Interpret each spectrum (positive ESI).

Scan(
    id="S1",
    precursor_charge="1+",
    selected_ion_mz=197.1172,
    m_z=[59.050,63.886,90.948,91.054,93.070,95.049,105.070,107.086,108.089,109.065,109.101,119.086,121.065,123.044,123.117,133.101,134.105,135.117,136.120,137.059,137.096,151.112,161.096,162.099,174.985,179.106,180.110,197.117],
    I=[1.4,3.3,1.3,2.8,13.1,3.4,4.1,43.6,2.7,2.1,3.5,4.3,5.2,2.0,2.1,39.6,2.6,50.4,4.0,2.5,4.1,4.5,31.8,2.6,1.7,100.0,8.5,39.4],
    annotation=["","","","C7H7+","C7H9+","C6H7O+","C8H9+ loss of C3H8O3","C8H11+ loss of C3H6O3","","C7H9O+ loss of C4H8O2","C8H13+ loss of C3H4O3","C9H11+ loss of C2H6O3","C8H9O+ loss of C3H8O2","C7H7O2+ loss of C4H10O","C9H15+ loss of C2H2O3","C10H13+ loss of CH2O2 + H2O","","C10H15+ loss of CH2O3","","C8H9O2+ loss of C3H8O","C9H13O+ loss of C2H4O2","C10H15O+ loss of CH2O2","C11H13O+ loss of 2 H2O","","","C11H15O2+ loss of H2O","","C11H17O3+ (precursor)"]
)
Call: Putatively Loliolide (C11H16O3, [M+H]+): C12=CC(=O)OC1(C)CC(O)CC2(C)C. RT 123 s.

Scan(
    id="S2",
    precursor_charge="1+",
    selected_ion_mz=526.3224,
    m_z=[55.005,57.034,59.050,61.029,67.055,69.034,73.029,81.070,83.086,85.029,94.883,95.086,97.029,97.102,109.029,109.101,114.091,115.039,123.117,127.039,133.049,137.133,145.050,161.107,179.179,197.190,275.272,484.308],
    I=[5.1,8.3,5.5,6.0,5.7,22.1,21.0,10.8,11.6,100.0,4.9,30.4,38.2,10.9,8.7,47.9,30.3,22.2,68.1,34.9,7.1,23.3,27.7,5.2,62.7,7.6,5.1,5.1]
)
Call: Unassigned. RT 125 s.

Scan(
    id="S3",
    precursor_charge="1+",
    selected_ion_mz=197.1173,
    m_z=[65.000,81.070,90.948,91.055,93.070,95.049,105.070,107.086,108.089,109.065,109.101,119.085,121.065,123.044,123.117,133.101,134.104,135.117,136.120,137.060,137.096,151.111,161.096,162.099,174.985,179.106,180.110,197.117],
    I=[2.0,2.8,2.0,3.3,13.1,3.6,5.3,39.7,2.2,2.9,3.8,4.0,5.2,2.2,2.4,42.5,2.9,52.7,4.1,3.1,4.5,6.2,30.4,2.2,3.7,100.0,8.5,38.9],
    annotation=["","C6H9+","","C7H7+","C7H9+","C6H7O+","C8H9+ loss of C3H8O3","C8H11+ loss of C3H6O3","","C7H9O+ loss of C4H8O2","C8H13+ loss of C3H4O3","C9H11+ loss of C2H6O3","C8H9O+ loss of C3H8O2","C7H7O2+ loss of C4H10O","C9H15+ loss of C2H2O3","C10H13+ loss of CH2O2 + H2O","","C10H15+ loss of CH2O3","","C8H9O2+ loss of C3H8O","C9H13O+ loss of C2H4O2","C10H15O+ loss of CH2O2","C11H13O+ loss of 2 H2O","","","C11H15O2+ loss of H2O","","C11H17O3+ (precursor)"]
)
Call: Loliolide, C11H16O3, [M+H]+, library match (level 2). SMILES CC1(C)CC(O)CC2(C)OC(=O)C=C12. RT 127 s.

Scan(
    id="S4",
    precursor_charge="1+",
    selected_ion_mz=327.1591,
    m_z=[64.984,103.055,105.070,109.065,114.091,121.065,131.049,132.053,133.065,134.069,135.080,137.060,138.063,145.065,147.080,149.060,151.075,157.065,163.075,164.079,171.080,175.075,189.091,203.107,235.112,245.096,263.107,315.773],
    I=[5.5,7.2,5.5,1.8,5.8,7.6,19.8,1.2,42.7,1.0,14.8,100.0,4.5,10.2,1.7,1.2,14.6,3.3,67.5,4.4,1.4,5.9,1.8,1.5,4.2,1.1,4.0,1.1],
    annotation=["","C8H7+","C8H9+","C7H9O+","","C8H9O+","C9H7O+","","C9H9O+","","C9H11O+","C8H9O2+ (*Cc1ccc(O)c(OC)c1)","","C10H9O+","C10H11O+","C9H9O2+","C9H11O2+","C11H9O+","C10H11O2+","","C12H11O+","C11H11O2+","C12H13O2+","C13H15O2+","C17H15O+ loss of C3H8O3","C18H13O+ loss of C2H10O3","C18H15O2+ loss of C2H8O2",""]
)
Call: Secoisolariciresinol, C20H26O6, [M+H-2H2O]+, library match (level 2). SMILES COc1cc(CC(CO)C(CO)Cc2ccc(O)c(OC)c2)ccc1O. RT 129 s.

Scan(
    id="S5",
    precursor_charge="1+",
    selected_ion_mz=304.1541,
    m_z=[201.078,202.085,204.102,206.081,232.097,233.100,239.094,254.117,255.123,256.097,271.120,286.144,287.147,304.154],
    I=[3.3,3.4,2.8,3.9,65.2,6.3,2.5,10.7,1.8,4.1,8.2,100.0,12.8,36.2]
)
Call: No confident match or formula. RT 136 s.

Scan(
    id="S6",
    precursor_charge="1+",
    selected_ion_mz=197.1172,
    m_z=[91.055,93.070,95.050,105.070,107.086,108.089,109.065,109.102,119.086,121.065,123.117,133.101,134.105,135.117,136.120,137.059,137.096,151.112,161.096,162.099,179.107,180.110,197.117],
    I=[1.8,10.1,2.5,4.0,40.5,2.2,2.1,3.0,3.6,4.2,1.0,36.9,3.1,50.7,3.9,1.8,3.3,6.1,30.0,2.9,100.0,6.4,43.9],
    annotation=["C7H7+","C7H9+","C6H7O+","C8H9+ loss of C3H8O3","C8H11+ loss of C3H6O3","","C7H9O+ loss of C4H8O2","C8H13+ loss of C3H4O3","C9H11+ loss of C2H6O3","C8H9O+ loss of C3H8O2","C9H15+ loss of C2H2O3","C10H13+ loss of CH2O2 + H2O","","C10H15+ loss of CH2O3","","C8H9O2+ loss of C3H8O","C9H13O+ loss of C2H4O2","C10H15O+ loss of CH2O2","C11H13O+ loss of 2 H2O","","C11H15O2+ loss of H2O","","C11H17O3+ (precursor)"]
)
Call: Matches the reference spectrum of Loliolide. Formula C11H16O3, ion [M+H]+, structure CC1(C)CC(O)CC2(C)OC(=O)C=C12. RT 137 s.

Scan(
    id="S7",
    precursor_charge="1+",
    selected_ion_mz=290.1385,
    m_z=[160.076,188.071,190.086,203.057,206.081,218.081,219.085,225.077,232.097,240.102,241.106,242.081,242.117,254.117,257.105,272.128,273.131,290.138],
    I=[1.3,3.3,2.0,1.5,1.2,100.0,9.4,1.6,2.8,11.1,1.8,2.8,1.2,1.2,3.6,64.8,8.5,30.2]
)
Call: Not annotated. RT 139 s.

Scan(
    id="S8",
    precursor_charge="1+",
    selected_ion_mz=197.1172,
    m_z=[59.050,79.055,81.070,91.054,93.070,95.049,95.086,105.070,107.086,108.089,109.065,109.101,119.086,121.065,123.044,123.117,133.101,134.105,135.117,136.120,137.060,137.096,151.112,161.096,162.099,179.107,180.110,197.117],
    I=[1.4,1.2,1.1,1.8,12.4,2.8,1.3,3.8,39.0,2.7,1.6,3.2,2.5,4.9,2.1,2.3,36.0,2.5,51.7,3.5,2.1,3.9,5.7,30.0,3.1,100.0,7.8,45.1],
    annotation=["","C6H7+","C6H9+","C7H7+","C7H9+","C6H7O+","C7H11+","C8H9+ loss of C3H8O3","C8H11+ loss of C3H6O3","","C7H9O+ loss of C4H8O2","C8H13+ loss of C3H4O3","C9H11+ loss of C2H6O3","C8H9O+ loss of C3H8O2","C7H7O2+ loss of C4H10O","C9H15+ loss of C2H2O3","C10H13+ loss of CH2O2 + H2O","","C10H15+ loss of CH2O3","","C8H9O2+ loss of C3H8O","C9H13O+ loss of C2H4O2","C10H15O+ loss of CH2O2","C11H13O+ loss of 2 H2O","","C11H15O2+ loss of H2O","","C11H17O3+ (precursor)"]
)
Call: Level 2: Loliolide | C11H16O3 | [M+H]+ | OC1CC(C)(C)C2=CC(=O)OC2(C)C1. RT 141 s.

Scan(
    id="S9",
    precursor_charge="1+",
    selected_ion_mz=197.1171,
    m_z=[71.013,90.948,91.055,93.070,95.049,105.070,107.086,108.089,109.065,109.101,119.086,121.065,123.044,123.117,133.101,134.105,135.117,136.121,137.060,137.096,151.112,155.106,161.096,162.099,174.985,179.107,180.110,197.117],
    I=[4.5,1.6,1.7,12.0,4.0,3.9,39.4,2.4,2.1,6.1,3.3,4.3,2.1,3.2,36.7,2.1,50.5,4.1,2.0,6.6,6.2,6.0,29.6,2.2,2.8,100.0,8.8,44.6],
    annotation=["","","C7H7+","C7H9+","C6H7O+","C8H9+ loss of C3H8O3","C8H11+ loss of C3H6O3","","C7H9O+ loss of C4H8O2","C8H13+ loss of C3H4O3","C9H11+ loss of C2H6O3","C8H9O+ loss of C3H8O2","C7H7O2+ loss of C4H10O","C9H15+ loss of C2H2O3","C10H13+ loss of CH2O2 + H2O","","C10H15+ loss of CH2O3","","C8H9O2+ loss of C3H8O","C9H13O+ loss of C2H4O2","C10H15O+ loss of CH2O2","","C11H13O+ loss of 2 H2O","","","C11H15O2+ loss of H2O","","C11H17O3+ (precursor)"]
)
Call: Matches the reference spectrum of Loliolide. Formula C11H16O3, ion [M+H]+, structure CC1(C)CC(O)CC2(C)OC(=O)C=C12. RT 146 s.

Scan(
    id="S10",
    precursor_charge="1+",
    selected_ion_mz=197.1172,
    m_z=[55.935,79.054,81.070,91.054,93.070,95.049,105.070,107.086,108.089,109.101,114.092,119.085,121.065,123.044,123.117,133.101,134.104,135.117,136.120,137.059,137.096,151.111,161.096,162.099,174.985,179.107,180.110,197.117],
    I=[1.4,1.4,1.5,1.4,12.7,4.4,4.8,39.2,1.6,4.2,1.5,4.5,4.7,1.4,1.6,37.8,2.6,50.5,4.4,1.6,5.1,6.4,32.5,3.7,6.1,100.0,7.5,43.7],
    annotation=["","C6H7+","C6H9+","C7H7+","C7H9+","C6H7O+","C8H9+ loss of C3H8O3","C8H11+ loss of C3H6O3","","C8H13+ loss of C3H4O3","","C9H11+ loss of C2H6O3","C8H9O+ loss of C3H8O2","C7H7O2+ loss of C4H10O","C9H15+ loss of C2H2O3","C10H13+ loss of CH2O2 + H2O","","C10H15+ loss of CH2O3","","C8H9O2+ loss of C3H8O","C9H13O+ loss of C2H4O2","C10H15O+ loss of CH2O2","C11H13O+ loss of 2 H2O","","","C11H15O2+ loss of H2O","","C11H17O3+ (precursor)"]
)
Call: Loliolide, C11H16O3, [M+H]+, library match (level 2). SMILES CC1(C)CC(O)CC2(C)OC(=O)C=C12. RT 149 s.

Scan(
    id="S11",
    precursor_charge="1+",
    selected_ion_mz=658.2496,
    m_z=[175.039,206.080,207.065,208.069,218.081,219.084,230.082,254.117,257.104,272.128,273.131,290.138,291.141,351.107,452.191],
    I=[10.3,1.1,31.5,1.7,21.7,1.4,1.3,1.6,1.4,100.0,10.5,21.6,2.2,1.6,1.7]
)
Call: Unassigned. RT 172 s.

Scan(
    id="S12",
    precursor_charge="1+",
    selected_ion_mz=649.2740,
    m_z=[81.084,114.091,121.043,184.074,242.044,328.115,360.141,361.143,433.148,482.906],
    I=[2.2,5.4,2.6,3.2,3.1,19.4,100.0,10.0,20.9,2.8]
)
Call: Not annotated. RT 184 s.

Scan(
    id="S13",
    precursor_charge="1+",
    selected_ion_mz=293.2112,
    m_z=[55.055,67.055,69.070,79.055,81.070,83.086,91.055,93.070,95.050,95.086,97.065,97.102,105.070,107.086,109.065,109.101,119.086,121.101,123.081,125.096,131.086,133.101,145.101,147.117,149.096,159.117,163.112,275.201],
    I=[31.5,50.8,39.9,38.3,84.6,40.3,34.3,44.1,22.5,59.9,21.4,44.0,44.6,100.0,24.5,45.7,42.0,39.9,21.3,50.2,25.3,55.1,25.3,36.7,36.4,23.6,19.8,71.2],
    annotation=["C4H7+","C5H7+","C5H9+","C6H7+","C6H9+","C6H11+","C7H7+","C7H9+","C6H7O+","C7H11+","C6H9O+","C7H13+","C8H9+","C8H11+","C7H9O+","C8H13+","C9H11+","","C8H11O+","C8H13O+","C10H11+","C10H13+","C11H13+","C11H15+","C10H13O+","C12H15+","C11H15O+","C18H27O2+ loss of H2O"]
)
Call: [M+H-2H2O]+ of FA 18:2;O3, C18H32O5; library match, given at the level the spectrum supports. Only the carbons, unsaturation and extra oxygens of the chain are known. RT 199 s.

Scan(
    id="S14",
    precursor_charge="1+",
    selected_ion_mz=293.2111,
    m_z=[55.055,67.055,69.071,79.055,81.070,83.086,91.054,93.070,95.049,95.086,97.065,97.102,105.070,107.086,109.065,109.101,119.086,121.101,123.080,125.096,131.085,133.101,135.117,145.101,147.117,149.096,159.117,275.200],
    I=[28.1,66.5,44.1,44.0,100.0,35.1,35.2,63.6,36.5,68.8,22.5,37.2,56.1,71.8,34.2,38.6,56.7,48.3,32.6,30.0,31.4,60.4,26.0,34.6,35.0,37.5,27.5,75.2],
    annotation=["C4H7+","C5H7+","C5H9+","C6H7+","C6H9+","C6H11+","C7H7+","C7H9+","C6H7O+","C7H11+","C6H9O+","C7H13+","C8H9+","C8H11+","C7H9O+","C8H13+","C9H11+","","C8H11O+","C8H13O+","C10H11+","C10H13+","C10H15+","C11H13+","C11H15+","C10H13O+","C12H15+","C18H27O2+ loss of H2O"]
)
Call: Lipid FA 18:3;O2 (C18H30O4, [M+H-H2O]+), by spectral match. RT 203 s.

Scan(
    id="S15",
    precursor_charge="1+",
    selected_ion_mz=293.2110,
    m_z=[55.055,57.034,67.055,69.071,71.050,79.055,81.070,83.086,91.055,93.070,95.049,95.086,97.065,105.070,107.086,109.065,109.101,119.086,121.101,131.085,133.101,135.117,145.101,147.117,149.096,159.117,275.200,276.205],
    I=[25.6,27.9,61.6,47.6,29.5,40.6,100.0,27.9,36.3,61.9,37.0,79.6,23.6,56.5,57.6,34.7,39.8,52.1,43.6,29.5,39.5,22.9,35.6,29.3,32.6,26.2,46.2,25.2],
    annotation=["C4H7+","C3H5O+","C5H7+","C5H9+","C4H7O+","C6H7+","C6H9+","C6H11+","C7H7+","C7H9+","C6H7O+","C7H11+","C6H9O+","C8H9+","C8H11+","C7H9O+","C8H13+","C9H11+","","C10H11+","C10H13+","C10H15+","C11H13+","C11H15+","C10H13O+","C12H15+","C18H27O2+ loss of H2O",""]
)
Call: FA 18:3;O2, C18H30O4, [M+H-H2O]+ (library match). RT 205 s.

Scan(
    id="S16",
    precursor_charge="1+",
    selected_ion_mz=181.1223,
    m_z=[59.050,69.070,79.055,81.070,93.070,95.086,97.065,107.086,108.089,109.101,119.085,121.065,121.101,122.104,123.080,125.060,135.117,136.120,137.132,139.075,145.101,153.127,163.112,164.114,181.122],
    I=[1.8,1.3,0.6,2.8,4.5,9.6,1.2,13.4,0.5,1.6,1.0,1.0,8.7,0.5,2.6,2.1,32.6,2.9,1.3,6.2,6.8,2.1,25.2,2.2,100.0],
    annotation=["C3H7O+","C5H9+","","C6H9+","C7H9+ loss of C4H8O2","C7H11+ loss of C4H6O2","","C8H11+ loss of C3H6O2","","C8H13+ loss of C3H4O2","C9H11+ loss of C2H6O2","","","","C8H11O+ loss of C3H6O","C7H9O2+ loss of C4H8","C10H15+ loss of CH2O2","","C10H17+ loss of CO2","C8H11O2+ loss of C3H6","C11H13+ loss of 2 H2O","C10H17O+ loss of CO","C11H15O+ loss of H2O","","C11H17O2+ (precursor)"]
)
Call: [M+H]+, C11H16O2, CC1(C)CCCC2(C)OC(=O)C=C12, Dihydroactinidiolide [level 2]. RT 224 s.

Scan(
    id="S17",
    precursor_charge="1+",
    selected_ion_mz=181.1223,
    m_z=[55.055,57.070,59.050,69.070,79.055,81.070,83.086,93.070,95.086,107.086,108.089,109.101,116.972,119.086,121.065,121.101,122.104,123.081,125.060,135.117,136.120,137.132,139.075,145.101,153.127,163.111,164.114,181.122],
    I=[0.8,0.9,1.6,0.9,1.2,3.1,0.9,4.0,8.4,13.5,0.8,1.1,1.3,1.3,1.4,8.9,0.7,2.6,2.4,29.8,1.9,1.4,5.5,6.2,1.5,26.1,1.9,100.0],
    annotation=["C4H7+","C4H9+","C3H7O+","C5H9+","C6H7+","C6H9+","C6H11+ loss of C5H6O2","C7H9+ loss of C4H8O2","C7H11+ loss of C4H6O2","C8H11+ loss of C3H6O2","","C8H13+ loss of C3H4O2","","C9H11+ loss of C2H6O2","C8H9O+ loss of C3H8O","","","C8H11O+ loss of C3H6O","C7H9O2+ loss of C4H8","C10H15+ loss of CH2O2","","C10H17+ loss of CO2","C8H11O2+ loss of C3H6","C11H13+ loss of 2 H2O","C10H17O+ loss of CO","C11H15O+ loss of H2O","","C11H17O2+ (precursor)"]
)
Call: Putatively Dihydroactinidiolide (C11H16O2, [M+H]+): CC1(C)CCCC2(C)OC(=O)C=C12. RT 228 s.

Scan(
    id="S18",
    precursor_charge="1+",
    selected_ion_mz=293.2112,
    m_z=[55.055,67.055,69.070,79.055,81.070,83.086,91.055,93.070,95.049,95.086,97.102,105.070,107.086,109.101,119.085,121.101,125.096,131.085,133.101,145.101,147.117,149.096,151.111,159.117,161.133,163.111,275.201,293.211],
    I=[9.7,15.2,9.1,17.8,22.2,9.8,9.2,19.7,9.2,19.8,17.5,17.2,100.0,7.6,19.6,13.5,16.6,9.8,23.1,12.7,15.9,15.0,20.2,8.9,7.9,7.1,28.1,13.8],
    annotation=["C4H7+","C5H7+","C5H9+","C6H7+","C6H9+","C6H11+","C7H7+","C7H9+","C6H7O+","C7H11+","C7H13+","C8H9+","C8H11+","C8H13+","C9H11+","","C8H13O+","C10H11+","C10H13+","C11H13+","C11H15+","C10H13O+","C10H15O+","C12H15+","C12H17+","C11H15O+","C18H27O2+ loss of H2O","C18H29O3+ (precursor)"]
)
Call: Lipid FA 18:2;O3 (C18H32O5, [M+H-2H2O]+), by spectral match. RT 237 s.

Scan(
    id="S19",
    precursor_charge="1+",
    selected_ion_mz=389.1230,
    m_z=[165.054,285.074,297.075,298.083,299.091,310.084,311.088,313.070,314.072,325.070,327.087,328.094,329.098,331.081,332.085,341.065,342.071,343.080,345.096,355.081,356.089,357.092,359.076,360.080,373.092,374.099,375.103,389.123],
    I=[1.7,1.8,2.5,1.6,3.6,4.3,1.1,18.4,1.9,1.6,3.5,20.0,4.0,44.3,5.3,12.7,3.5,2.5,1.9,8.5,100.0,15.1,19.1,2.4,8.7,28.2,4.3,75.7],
    annotation=["C9H9O3+","","C17H13O5+ loss of C3H8O3","","C17H15O5+ loss of C3H6O3","","","C17H13O6+ loss of C3H8O2","","C18H13O6+ loss of C2H8O2","C18H15O6+ loss of C2H6O2","C18H16O6+•","","C17H15O7+ loss of C3H6O","","C18H13O7+ loss of C2H8O","","","C18H17O7+ loss of C2H4O","C19H15O7+ loss of CH6O","C19H16O7+•","","C18H15O8+ loss of C2H6","","C19H17O8+ loss of CH4","C19H18O8+•","","C20H21O8+ (precursor)"]
)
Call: Formula C20H20O8, ion [M+H]+. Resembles Artemetin (COc1ccc(-c2oc3cc(OC)c(OC)c(O)c3c(=O)c2OC)cc1OC) but not peak for peak; possibly an isomer. RT 252 s.

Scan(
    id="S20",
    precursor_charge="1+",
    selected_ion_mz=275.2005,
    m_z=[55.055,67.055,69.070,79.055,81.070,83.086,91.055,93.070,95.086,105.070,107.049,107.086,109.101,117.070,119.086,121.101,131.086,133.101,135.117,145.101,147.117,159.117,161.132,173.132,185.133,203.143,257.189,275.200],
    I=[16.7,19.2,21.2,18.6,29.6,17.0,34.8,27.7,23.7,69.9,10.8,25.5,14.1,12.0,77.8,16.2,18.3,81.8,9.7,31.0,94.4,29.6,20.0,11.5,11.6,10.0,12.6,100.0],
    annotation=["C4H7+","C5H7+","C5H9+","C6H7+","C6H9+","C6H11+","C7H7+","C7H9+","C7H11+","C8H9+","C7H7O+","C8H11+","C8H13+","C9H9+","C9H11+","","C10H11+","C10H13+","C10H15+","C11H13+","C11H15+","C12H15+","C12H17+","C13H17+","C14H17+ loss of C4H10O2","","","C18H27O2+ (precursor)"]
)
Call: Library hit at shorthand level: FA 18:4;O | C18H28O3 | [M+H-H2O]+. RT 252 s.

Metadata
Source: Euphorbiaceae
Acquired on: Q-Exactive Plus
Preparation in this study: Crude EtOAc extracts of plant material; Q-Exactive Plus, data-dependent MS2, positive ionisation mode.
Extract: ethyl acetate
Material: plant crude extract
Method: Q-Exactive Plus, ddMS2, positive mode
Setting: New Caledonia
Study: New Caledonian Euphorbiaceae part1
